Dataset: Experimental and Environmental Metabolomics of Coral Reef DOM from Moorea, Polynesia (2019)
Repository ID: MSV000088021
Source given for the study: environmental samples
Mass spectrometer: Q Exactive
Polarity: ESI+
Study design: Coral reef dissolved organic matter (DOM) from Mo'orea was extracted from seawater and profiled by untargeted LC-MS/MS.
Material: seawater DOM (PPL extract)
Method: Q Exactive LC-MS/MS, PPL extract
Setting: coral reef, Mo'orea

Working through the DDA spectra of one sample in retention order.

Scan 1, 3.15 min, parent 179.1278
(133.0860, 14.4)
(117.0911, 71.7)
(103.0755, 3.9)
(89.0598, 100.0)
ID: Composition C8H19O4+; not identified further. Class: Organooxygen compounds. Confidence 1.00.
Annotated peaks: 133.0860: C6H13O3+ (C2H6O lost); 117.0911: C6H13O2+ (C2H6O2 lost); 89.0598: C4H9O2+ (C4H10O2 lost)

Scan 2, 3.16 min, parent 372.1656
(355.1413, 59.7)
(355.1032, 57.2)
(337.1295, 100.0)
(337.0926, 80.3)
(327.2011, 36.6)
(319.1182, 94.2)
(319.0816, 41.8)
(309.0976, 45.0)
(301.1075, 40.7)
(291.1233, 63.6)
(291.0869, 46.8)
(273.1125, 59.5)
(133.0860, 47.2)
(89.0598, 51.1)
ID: Composition C17H26NO8+; not identified further. Confidence 1.00.
Annotated peaks: 337.1295: C17H21O7+ (H2O + NH3 lost); 319.1182: C17H19O6+ (2 H2O + NH3 lost); 309.0976: C15H17O7+ (C2H9NO lost); 301.1075: C17H17O5+ (H9NO3 lost); 291.1233: C16H19O5+ (CH7NO3 lost); 291.0869: C15H15O6+ (C2H11NO2 lost); 273.1125: C16H17O4+ (CH9NO4 lost); 133.0860: C6H13O3+; 89.0598: C4H9O2+

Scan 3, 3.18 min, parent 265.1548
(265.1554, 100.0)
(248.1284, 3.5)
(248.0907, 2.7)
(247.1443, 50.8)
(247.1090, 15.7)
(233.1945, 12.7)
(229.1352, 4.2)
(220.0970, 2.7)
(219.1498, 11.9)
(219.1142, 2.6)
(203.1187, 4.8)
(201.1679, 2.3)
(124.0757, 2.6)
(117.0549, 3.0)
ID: Composition C14H21N2O3+; not identified further. Confidence 1.00.
Annotated peaks: 265.1554: C14H21N2O3+ (precursor); 248.1284: C14H18NO3+ (NH3 lost); 247.1443: C14H19N2O2+ (H2O lost); 220.0970: C12H14NO3+ (C2H7N lost); 219.1498: C13H19N2O+ (CH2O2 lost); 203.1187: C12H15N2O+ (C2H6O2 lost); 124.0757: C7H10NO+; 117.0549: C5H9O3+

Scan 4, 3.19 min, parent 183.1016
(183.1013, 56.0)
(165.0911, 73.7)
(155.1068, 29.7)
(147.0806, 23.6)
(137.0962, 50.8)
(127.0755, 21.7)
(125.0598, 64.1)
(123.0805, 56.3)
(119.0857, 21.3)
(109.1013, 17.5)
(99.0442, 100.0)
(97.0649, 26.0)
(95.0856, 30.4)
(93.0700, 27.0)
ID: Composition C10H15O3+; not identified further. Confidence 1.00.
Annotated peaks: 183.1013: C10H15O3+ (precursor); 165.0911: C10H13O2+ (H2O lost); 155.1068: C9H15O2+ (CO lost); 147.0806: C10H11O+ (2 H2O lost); 137.0962: C9H13O+ (CH2O2 lost); 127.0755: C7H11O2+ (C3H4O lost); 125.0598: C7H9O2+ (C3H6O lost); 123.0805: C8H11O+ (C2H4O2 lost); 119.0857: C9H11+ (CH2O2 + H2O lost); 109.1013: C8H13+ (C2H2O3 lost); 99.0442: C5H7O2+ (C5H8O lost); 97.0649: C6H9O+ (C4H6O2 lost); 95.0856: C7H11+ (C3H4O3 lost); 93.0700: C7H9+ (C3H6O3 lost)

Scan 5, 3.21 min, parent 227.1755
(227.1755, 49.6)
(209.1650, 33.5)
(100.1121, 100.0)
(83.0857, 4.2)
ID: Composition C12H23N2O2+; not identified further. Confidence 1.00.
Annotated peaks: 227.1755: C12H23N2O2+ (precursor); 209.1650: C12H21N2O+ (H2O lost); 100.1121: C6H14N+; 83.0857: C6H11+

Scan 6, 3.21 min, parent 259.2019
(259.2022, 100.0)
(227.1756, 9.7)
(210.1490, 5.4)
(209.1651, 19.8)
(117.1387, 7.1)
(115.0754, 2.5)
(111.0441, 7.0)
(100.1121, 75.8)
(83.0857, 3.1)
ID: C13H27N2O3+; most likely C13H26N2O3 as [M+H]+. No structure assigned. Class: Fatty Acyls. Confidence 0.99.
Possible structures for C13H26N2O3 [M+H]+ (probability): methyl 6-(6-aminohexylamino)-6-oxohexanoate, COC(=O)CCCCC(=O)NCCCCCCN (45%); 7-(6-aminohexylamino)-7-oxoheptanoic acid, NCCCCCCNC(=O)CCCCCC(=O)O (18%); not listed (37%)
Annotated peaks: 259.2022: C13H27N2O3+ (precursor); 227.1756: C12H23N2O2+ (CH4O lost); 210.1490: C12H20NO2+ (CH7NO lost); 209.1651: C12H21N2O+ (CH6O2 lost); 117.1387: C6H17N2+; 111.0441: C6H7O2+; 100.1121: C6H14N+; 83.0857: C6H11+

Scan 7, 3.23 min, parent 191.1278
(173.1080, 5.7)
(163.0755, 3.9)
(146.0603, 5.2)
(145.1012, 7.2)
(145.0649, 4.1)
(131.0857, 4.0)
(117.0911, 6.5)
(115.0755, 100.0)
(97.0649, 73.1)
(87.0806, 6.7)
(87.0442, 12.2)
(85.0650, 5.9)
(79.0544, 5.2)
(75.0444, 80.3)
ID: Composition C9H19O4+; not identified further. Confidence 1.00.
Annotated peaks: 117.0911: C6H13O2+ (C3H6O2 lost); 115.0755: C6H11O2+ (C3H8O2 lost); 97.0649: C6H9O+ (C3H10O3 lost); 87.0806: C5H11O+; 87.0442: C4H7O2+; 85.0650: C5H9O+; 79.0544: C6H7+; 75.0444: C3H7O2+

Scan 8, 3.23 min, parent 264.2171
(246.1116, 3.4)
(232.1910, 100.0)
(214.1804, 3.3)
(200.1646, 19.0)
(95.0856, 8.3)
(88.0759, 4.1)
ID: Composition C13H30NO4+; not identified further. Confidence 0.93.
Annotated peaks: 232.1910: C12H26NO3+ (CH4O lost); 200.1646: C11H22NO2+ (C2H8O2 lost); 95.0856: C7H11+; 88.0759: C4H10NO+

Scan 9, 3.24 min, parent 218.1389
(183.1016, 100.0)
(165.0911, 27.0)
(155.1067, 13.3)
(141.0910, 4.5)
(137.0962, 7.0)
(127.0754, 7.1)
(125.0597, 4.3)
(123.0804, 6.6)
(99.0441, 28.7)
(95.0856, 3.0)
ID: C10H20NO4+; most likely C10H16O4 as [M+NH4]+. No structure assigned. Confidence 0.99.
Possible structures for C10H16O4 [M+NH4]+ (probability): 6,9-dioxo-decanoic acid, CC(=O)CCC(=O)CCCCC(=O)O (12%); not listed (88%)
Annotated peaks: 183.1016: C10H15O3+ (H2O + NH3 lost); 165.0911: C10H13O2+ (2 H2O + NH3 lost); 155.1067: C9H15O2+ (CH5NO2 lost); 141.0910: C8H13O2+ (C2H7NO2 lost); 137.0962: C9H13O+ (CH7NO3 lost); 127.0754: C7H11O2+ (C3H9NO2 lost); 125.0597: C7H9O2+ (C3H11NO2 lost); 123.0804: C8H11O+ (C2H9NO3 lost); 99.0441: C5H7O2+

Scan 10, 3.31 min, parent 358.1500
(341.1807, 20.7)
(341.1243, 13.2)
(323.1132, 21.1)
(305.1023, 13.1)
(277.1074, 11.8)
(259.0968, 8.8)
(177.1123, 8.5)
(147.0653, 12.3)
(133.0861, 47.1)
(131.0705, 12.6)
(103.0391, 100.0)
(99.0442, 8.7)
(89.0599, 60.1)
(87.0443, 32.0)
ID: Composition C16H24NO8+; not identified further. Confidence 1.00.
Annotated peaks: 341.1243: C16H21O8+ (NH3 lost); 323.1132: C16H19O7+ (H2O + NH3 lost); 305.1023: C16H17O6+ (2 H2O + NH3 lost); 277.1074: C15H17O5+ (CH7NO3 lost); 259.0968: C15H15O4+ (CH9NO4 lost); 177.1123: C8H17O4+; 147.0653: C6H11O4+; 133.0861: C6H13O3+; 131.0705: C6H11O3+; 103.0391: C4H7O3+; 99.0442: C5H7O2+; 89.0599: C4H9O2+; 87.0443: C4H7O2+

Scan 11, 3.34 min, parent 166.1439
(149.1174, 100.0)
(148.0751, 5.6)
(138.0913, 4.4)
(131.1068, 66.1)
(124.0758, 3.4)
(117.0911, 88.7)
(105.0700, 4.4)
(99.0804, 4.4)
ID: C7H20NO3+; most likely C7H16O3 as [M+NH4]+. No structure assigned. Confidence 0.95.
Annotated peaks: 149.1174: C7H17O3+ (NH3 lost); 131.1068: C7H15O2+ (H2O + NH3 lost); 117.0911: C6H13O2+ (CH7NO lost); 99.0804: C6H11O+ (CH9NO2 lost)

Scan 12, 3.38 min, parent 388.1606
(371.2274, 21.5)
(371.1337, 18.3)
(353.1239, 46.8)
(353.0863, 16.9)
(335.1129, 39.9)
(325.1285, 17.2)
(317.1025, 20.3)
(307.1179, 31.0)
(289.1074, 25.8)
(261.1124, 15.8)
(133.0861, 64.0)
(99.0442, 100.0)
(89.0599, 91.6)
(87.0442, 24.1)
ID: C17H26NO9+; most likely C17H22O9 as [M+NH4]+. No structure assigned. Confidence 0.97.
Annotated peaks: 371.1337: C17H23O9+ (NH3 lost); 353.1239: C17H21O8+ (H2O + NH3 lost); 335.1129: C17H19O7+ (2 H2O + NH3 lost); 325.1285: C16H21O7+ (CH5NO2 lost); 317.1025: C17H17O6+ (H9NO3 lost); 307.1179: C16H19O6+ (CH7NO3 lost); 289.1074: C16H17O5+ (CH9NO4 lost); 261.1124: C15H17O4+; 133.0861: C6H13O3+; 99.0442: C5H7O2+; 89.0599: C4H9O2+; 87.0442: C4H7O2+

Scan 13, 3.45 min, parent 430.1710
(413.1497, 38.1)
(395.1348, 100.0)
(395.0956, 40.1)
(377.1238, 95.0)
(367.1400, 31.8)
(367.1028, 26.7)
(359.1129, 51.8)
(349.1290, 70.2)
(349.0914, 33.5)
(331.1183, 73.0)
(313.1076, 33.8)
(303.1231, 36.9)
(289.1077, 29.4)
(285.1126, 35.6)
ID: C19H28NO10+; most likely C19H24O10 as [M+NH4]+. No structure assigned. Confidence 0.98.
Annotated peaks: 395.1348: C19H23O9+ (H2O + NH3 lost); 377.1238: C19H21O8+ (2 H2O + NH3 lost); 367.1400: C18H23O8+ (CH5NO2 lost); 367.1028: C17H19O9+ (C2H9NO lost); 359.1129: C19H19O7+ (H9NO3 lost); 349.1290: C18H21O7+ (CH7NO3 lost); 349.0914: C17H17O8+ (C2H11NO2 lost); 331.1183: C18H19O6+ (CH9NO4 lost); 313.1076: C18H17O5+; 303.1231: C17H19O5+; 289.1077: C16H17O5+; 285.1126: C17H17O4+

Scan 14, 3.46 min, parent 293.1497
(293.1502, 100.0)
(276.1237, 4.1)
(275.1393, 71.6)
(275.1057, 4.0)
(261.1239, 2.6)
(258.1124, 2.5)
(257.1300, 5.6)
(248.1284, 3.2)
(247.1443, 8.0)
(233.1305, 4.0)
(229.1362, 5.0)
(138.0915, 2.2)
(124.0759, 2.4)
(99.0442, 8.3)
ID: Composition C15H21N2O4+; not identified further. Confidence 1.00.
Annotated peaks: 293.1502: C15H21N2O4+ (precursor); 276.1237: C15H18NO4+ (NH3 lost); 275.1393: C15H19N2O3+ (H2O lost); 248.1284: C14H18NO3+ (CH3NO lost); 247.1443: C14H19N2O2+ (CH2O2 lost); 99.0442: C5H7O2+

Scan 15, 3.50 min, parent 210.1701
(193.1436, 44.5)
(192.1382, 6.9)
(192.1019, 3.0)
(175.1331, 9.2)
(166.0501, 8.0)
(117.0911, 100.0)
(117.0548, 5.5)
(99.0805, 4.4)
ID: C9H24NO4+; most likely C9H20O4 as [M+NH4]+. No structure assigned. Class: Organooxygen compounds. Confidence 0.98.
Possible structures for C9H20O4 [M+NH4]+ (probability): 1-[2-(2-hydroxypropoxy)propoxy]propan-2-ol, CC(O)COCC(C)OCC(C)O (12%); 3-[3-(3-hydroxypropoxy)propoxy]propan-1-ol, OCCCOCCCOCCCO (8%); not listed (80%)
Annotated peaks: 193.1436: C9H21O4+ (NH3 lost); 175.1331: C9H19O3+ (H2O + NH3 lost); 117.0911: C6H13O2+ (C3H11NO2 lost); 99.0805: C6H11O+

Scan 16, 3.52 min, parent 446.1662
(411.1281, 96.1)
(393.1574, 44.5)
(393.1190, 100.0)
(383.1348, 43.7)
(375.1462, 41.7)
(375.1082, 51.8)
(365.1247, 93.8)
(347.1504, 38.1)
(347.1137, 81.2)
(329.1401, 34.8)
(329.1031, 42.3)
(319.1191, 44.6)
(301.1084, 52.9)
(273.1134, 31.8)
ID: C19H28NO11+; most likely C19H24O11 as [M+NH4]+. No structure assigned. Confidence 0.91.
Annotated peaks: 411.1281: C19H23O10+ (H2O + NH3 lost); 393.1190: C19H21O9+ (2 H2O + NH3 lost); 383.1348: C18H23O9+ (CH5NO2 lost); 375.1082: C19H19O8+ (H9NO3 lost); 347.1137: C18H19O7+ (CH9NO4 lost); 329.1031: C18H17O6+

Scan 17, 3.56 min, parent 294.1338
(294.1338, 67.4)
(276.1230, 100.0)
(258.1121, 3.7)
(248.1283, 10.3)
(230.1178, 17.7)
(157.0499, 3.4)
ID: C15H20NO5+; most likely C15H19NO5 as [M+H]+. No structure assigned. Confidence 0.94.
Annotated peaks: 294.1338: C15H20NO5+ (precursor); 276.1230: C15H18NO4+ (H2O lost); 248.1283: C14H18NO3+ (CH2O2 lost); 230.1178: C14H16NO2+ (CH2O2 + H2O lost)

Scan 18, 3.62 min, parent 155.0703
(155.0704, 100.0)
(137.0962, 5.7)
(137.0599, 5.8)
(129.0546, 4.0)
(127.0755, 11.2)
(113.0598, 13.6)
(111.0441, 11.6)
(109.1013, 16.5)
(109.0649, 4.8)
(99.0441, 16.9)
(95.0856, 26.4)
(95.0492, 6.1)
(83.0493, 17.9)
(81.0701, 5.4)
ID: Composition C8H11O3+; not identified further. May be an in-source fragment. Confidence 0.99.
Annotated peaks: 155.0704: C8H11O3+ (precursor); 137.0599: C8H9O2+ (H2O lost); 129.0546: C6H9O3+ (C2H2 lost); 127.0755: C7H11O2+ (CO lost); 113.0598: C6H9O2+ (C2H2O lost); 111.0441: C6H7O2+ (C2H4O lost); 109.0649: C7H9O+ (CH2O2 lost); 99.0441: C5H7O2+ (C3H4O lost); 95.0492: C6H7O+ (C2H4O2 lost); 83.0493: C5H7O+ (C3H4O2 lost); 81.0701: C6H9+ (C2H2O3 lost)

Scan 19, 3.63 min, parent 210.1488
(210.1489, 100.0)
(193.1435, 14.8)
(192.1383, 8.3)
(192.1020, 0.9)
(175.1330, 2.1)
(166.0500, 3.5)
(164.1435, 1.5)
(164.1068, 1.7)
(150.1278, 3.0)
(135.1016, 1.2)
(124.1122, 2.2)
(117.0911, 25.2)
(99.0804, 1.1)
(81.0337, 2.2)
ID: Composition C12H20NO2+; not identified further. Confidence 0.99.
Annotated peaks: 210.1489: C12H20NO2+ (precursor); 192.1383: C12H18NO+ (H2O lost); 164.1435: C11H18N+ (CH2O2 lost); 164.1068: C10H14NO+ (C2H6O lost); 150.1278: C10H16N+ (C2H4O2 lost); 124.1122: C8H14N+ (C4H6O2 lost); 117.0911: C6H13O2+ (C6H7N lost); 99.0804: C6H11O+; 81.0337: C5H5O+

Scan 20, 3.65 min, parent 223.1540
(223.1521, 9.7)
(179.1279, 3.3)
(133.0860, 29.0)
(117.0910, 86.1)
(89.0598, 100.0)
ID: Composition C10H23O5+; not identified further. Class: Organooxygen compounds. Confidence 1.00.
Annotated peaks: 223.1521: C10H23O5+ (precursor); 133.0860: C6H13O3+ (C4H10O2 lost); 117.0910: C6H13O2+; 89.0598: C4H9O2+

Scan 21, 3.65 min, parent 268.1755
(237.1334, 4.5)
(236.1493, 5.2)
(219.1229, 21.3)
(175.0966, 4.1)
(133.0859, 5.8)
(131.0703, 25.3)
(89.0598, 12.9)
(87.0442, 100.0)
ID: C11H26NO6+; most likely C11H22O6 as [M+NH4]+. No structure assigned. Confidence 0.98.
Possible structures for C11H22O6 [M+NH4]+ (probability): methyl 3-[2-[2-(2-methoxyethoxy)ethoxy]ethoxy]propanoate, COCCOCCOCCOCCC(=O)OC (12%); not listed (88%)
Annotated peaks: 237.1334: C10H21O6+ (CH5N lost); 236.1493: C10H22NO5+ (CH4O lost); 219.1229: C10H19O5+ (CH7NO lost); 175.0966: C8H15O4+ (C3H11NO2 lost); 133.0859: C6H13O3+; 131.0703: C6H11O3+; 89.0598: C4H9O2+; 87.0442: C4H7O2+

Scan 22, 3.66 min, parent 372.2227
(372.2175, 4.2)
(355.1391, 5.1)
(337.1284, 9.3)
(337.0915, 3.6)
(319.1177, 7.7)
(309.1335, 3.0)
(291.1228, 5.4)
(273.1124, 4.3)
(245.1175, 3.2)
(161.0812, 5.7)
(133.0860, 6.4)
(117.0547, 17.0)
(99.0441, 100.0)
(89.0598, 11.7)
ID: C15H34NO9+; most likely C15H30O9 as [M+NH4]+. No structure assigned. Class: Carboxylic acids and derivatives. Confidence 0.98.
Annotated peaks: 161.0812: C7H13O4+; 133.0860: C6H13O3+; 117.0547: C5H9O3+; 99.0441: C5H7O2+; 89.0598: C4H9O2+

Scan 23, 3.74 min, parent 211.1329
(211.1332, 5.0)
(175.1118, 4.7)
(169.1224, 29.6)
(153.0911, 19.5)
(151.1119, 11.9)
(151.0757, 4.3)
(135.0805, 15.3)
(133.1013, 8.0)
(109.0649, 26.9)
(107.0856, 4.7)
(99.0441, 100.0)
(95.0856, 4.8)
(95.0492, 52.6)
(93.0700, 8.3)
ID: Composition C12H19O3+; not identified further. Confidence 1.00.
Annotated peaks: 211.1332: C12H19O3+ (precursor); 175.1118: C12H15O+ (2 H2O lost); 169.1224: C10H17O2+ (C2H2O lost); 153.0911: C9H13O2+ (C3H6O lost); 151.1119: C10H15O+ (C2H4O2 lost); 151.0757: C9H11O2+ (C3H8O lost); 135.0805: C9H11O+ (C3H8O2 lost); 133.1013: C10H13+ (C2H6O3 lost); 109.0649: C7H9O+; 107.0856: C8H11+; 99.0441: C5H7O2+; 95.0856: C7H11+; 95.0492: C6H7O+; 93.0700: C7H9+

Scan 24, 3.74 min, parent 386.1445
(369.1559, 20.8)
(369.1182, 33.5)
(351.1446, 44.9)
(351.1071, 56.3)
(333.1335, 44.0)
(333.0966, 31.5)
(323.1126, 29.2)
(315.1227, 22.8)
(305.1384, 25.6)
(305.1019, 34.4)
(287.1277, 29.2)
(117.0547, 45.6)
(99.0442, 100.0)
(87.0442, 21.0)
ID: C17H24NO9+; most likely C17H20O9 as [M+NH4]+. No structure assigned. Confidence 0.93.
Annotated peaks: 369.1182: C17H21O9+ (NH3 lost); 351.1071: C17H19O8+ (H2O + NH3 lost); 333.0966: C17H17O7+ (2 H2O + NH3 lost); 323.1126: C16H19O7+ (CH5NO2 lost); 305.1019: C16H17O6+ (CH7NO3 lost); 117.0547: C5H9O3+; 99.0442: C5H7O2+; 87.0442: C4H7O2+

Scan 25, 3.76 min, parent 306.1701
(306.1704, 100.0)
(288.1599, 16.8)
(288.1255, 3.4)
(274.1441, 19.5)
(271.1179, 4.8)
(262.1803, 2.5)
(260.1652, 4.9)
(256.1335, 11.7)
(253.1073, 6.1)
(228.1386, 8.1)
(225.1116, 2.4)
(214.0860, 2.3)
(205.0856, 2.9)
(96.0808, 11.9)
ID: C17H24NO4+; most likely C17H23NO4 as [M+H]+. No structure assigned. Confidence 0.87.
Annotated peaks: 306.1704: C17H24NO4+ (precursor); 288.1599: C17H22NO3+ (H2O lost); 274.1441: C16H20NO3+ (CH4O lost); 262.1803: C16H24NO2+ (CO2 lost); 260.1652: C16H22NO2+ (CH2O2 lost); 256.1335: C16H18NO2+ (CH6O2 lost); 228.1386: C15H18NO+ (C2H6O3 lost); 225.1116: C12H17O4+ (C5H7N lost); 205.0856: C12H13O3+; 96.0808: C6H10N+

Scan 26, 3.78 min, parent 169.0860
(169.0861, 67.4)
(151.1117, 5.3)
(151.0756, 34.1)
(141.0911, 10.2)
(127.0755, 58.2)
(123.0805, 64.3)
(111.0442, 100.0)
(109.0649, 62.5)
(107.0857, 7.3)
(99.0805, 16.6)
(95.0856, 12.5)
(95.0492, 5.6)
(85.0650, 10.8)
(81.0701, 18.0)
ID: Composition C9H13O3+; not identified further. Confidence 1.00.
Possible structures for C9H12O3 [M+H]+ (probability): 3-methyl-2-(3-oxobutyl)-2H-furan-5-one, CC(=O)CCC1OC(=O)C=C1C (18%); Epoxyoxophorone, CC1(C)CC(=O)C2OC2(C)C1=O (4%); 2-(3-oxobutyl)cyclopentane-1,3-dione, CC(=O)CCC1C(=O)CCC1=O (3%); CC(=O)CCC1=C(C)COC1=O (in silico) (3%); not listed (72%)
Annotated peaks: 169.0861: C9H13O3+ (precursor); 151.0756: C9H11O2+ (H2O lost); 141.0911: C8H13O2+ (CO lost); 127.0755: C7H11O2+ (C2H2O lost); 123.0805: C8H11O+ (CH2O2 lost); 111.0442: C6H7O2+ (C3H6O lost); 109.0649: C7H9O+ (C2H4O2 lost); 107.0857: C8H11+ (CH2O3 lost); 99.0805: C6H11O+ (C3H2O2 lost); 95.0856: C7H11+ (C2H2O3 lost); 95.0492: C6H7O+ (C3H6O2 lost); 85.0650: C5H9O+ (C4H4O2 lost); 81.0701: C6H9+ (C3H4O3 lost)

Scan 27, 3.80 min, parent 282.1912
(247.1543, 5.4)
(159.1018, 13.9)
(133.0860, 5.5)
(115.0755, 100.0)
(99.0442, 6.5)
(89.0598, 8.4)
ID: C12H28NO6+; most likely C12H24O6 as [M+NH4]+. No structure assigned. Confidence 0.99.
Possible structures for C12H24O6 [M+NH4]+ (probability): 2-[2-[2-(2-hydroxyethoxy)ethoxy]ethoxy]ethyl butanoate, CCCC(=O)OCCOCCOCCOCCO (26%); CC(=O)CCOCCOCCOCCOCCO (13%); CC(C)C(=O)OCCOCCOCCOCCO (13%); not listed (48%)
Annotated peaks: 247.1543: C12H23O5+ (H2O + NH3 lost); 133.0860: C6H13O3+; 115.0755: C6H11O2+; 99.0442: C5H7O2+; 89.0598: C4H9O2+

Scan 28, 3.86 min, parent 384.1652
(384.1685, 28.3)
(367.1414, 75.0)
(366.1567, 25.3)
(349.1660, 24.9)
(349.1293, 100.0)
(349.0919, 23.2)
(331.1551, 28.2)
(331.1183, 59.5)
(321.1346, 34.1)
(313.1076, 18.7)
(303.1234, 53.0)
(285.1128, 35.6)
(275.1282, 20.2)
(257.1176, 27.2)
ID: C18H26NO8+; most likely C18H22O8 as [M+NH4]+. No structure assigned. Confidence 0.99.
Annotated peaks: 384.1685: C18H26NO8+ (precursor); 349.1293: C18H21O7+ (H2O + NH3 lost); 331.1183: C18H19O6+ (2 H2O + NH3 lost); 321.1346: C17H21O6+ (CH5NO2 lost); 313.1076: C18H17O5+ (H9NO3 lost); 303.1234: C17H19O5+ (CH7NO3 lost); 285.1128: C17H17O4+ (CH9NO4 lost); 275.1282: C16H19O4+; 257.1176: C16H17O3+

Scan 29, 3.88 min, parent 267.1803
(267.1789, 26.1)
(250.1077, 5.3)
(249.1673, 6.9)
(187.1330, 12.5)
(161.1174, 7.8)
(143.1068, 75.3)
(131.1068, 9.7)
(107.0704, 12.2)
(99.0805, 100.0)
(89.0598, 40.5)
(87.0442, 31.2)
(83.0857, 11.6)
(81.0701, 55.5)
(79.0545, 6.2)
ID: C12H27O6+; most likely C12H26O6 as [M+H]+. No structure assigned. Confidence 0.99.
Annotated peaks: 267.1789: C12H27O6+ (precursor); 187.1330: C10H19O3+ (C2H8O3 lost); 161.1174: C8H17O3+; 143.1068: C8H15O2+; 131.1068: C7H15O2+; 107.0704: C4H11O3+; 99.0805: C6H11O+; 89.0598: C4H9O2+; 87.0442: C4H7O2+; 83.0857: C6H11+; 81.0701: C6H9+; 79.0545: C6H7+

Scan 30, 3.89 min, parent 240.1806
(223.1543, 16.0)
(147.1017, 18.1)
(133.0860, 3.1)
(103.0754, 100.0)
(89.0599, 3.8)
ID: Best structure, with high confidence: Tetraglyme, COCCOCCOCCOCCOC (C10H22O5, [M+NH4]+). Class: Organooxygen compounds. Confidence 0.97.
Possible structures for C10H22O5 [M+NH4]+ (probability): Tetraglyme, COCCOCCOCCOCCOC (97%); not listed (3%)
Annotated peaks: 223.1543: C10H23O5+ (NH3 lost); 147.1017: C7H15O3+ (C3H11NO2 lost); 103.0754: C5H11O2+

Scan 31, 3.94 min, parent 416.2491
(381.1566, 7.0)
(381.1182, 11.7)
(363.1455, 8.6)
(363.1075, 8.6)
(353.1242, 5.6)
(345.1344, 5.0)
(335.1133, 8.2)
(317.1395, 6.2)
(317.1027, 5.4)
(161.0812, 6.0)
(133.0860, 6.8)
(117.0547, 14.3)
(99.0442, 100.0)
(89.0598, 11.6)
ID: C17H38NO10+; most likely C17H34O10 as [M+NH4]+. No structure assigned. Confidence 0.97.
Annotated peaks: 161.0812: C7H13O4+; 133.0860: C6H13O3+; 117.0547: C5H9O3+; 99.0442: C5H7O2+; 89.0598: C4H9O2+

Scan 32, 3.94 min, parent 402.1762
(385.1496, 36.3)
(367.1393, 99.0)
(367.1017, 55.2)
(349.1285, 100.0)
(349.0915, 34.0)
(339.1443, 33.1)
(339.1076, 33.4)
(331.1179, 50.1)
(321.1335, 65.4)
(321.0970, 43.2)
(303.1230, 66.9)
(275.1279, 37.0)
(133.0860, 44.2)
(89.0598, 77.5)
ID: C18H28NO9+; most likely C18H24O9 as [M+NH4]+. No structure assigned. Confidence 0.99.
Annotated peaks: 385.1496: C18H25O9+ (NH3 lost); 367.1393: C18H23O8+ (H2O + NH3 lost); 349.1285: C18H21O7+ (2 H2O + NH3 lost); 339.1443: C17H23O7+ (CH5NO2 lost); 339.1076: C16H19O8+ (C2H9NO lost); 331.1179: C18H19O6+ (H9NO3 lost); 321.1335: C17H21O6+ (CH7NO3 lost); 321.0970: C16H17O7+ (C2H11NO2 lost); 303.1230: C17H19O5+ (CH9NO4 lost); 275.1279: C16H19O4+; 133.0860: C6H13O3+; 89.0598: C4H9O2+

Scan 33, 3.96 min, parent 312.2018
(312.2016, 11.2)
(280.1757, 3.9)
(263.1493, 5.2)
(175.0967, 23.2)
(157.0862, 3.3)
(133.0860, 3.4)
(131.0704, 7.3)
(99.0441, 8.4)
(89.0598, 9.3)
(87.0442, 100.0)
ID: C13H30NO7+; most likely C13H26O7 as [M+NH4]+. No structure assigned. Class: Organooxygen compounds. Confidence 0.98.
Possible structures for C13H26O7 [M+NH4]+ (probability): COCCOCCOCCOCCOCCOC(C)=O (18%); 2-methoxy-1,4,7,10,13,16-hexaoxacyclooctadecane, COC1COCCOCCOCCOCCOCCO1 (7%); COCCOCCOCCOCCOCCOCC=O (3%); not listed (72%)
Annotated peaks: 312.2016: C13H30NO7+ (precursor); 263.1493: C12H23O6+ (CH7NO lost); 131.0704: C6H11O3+; 99.0441: C5H7O2+; 89.0598: C4H9O2+; 87.0442: C4H7O2+
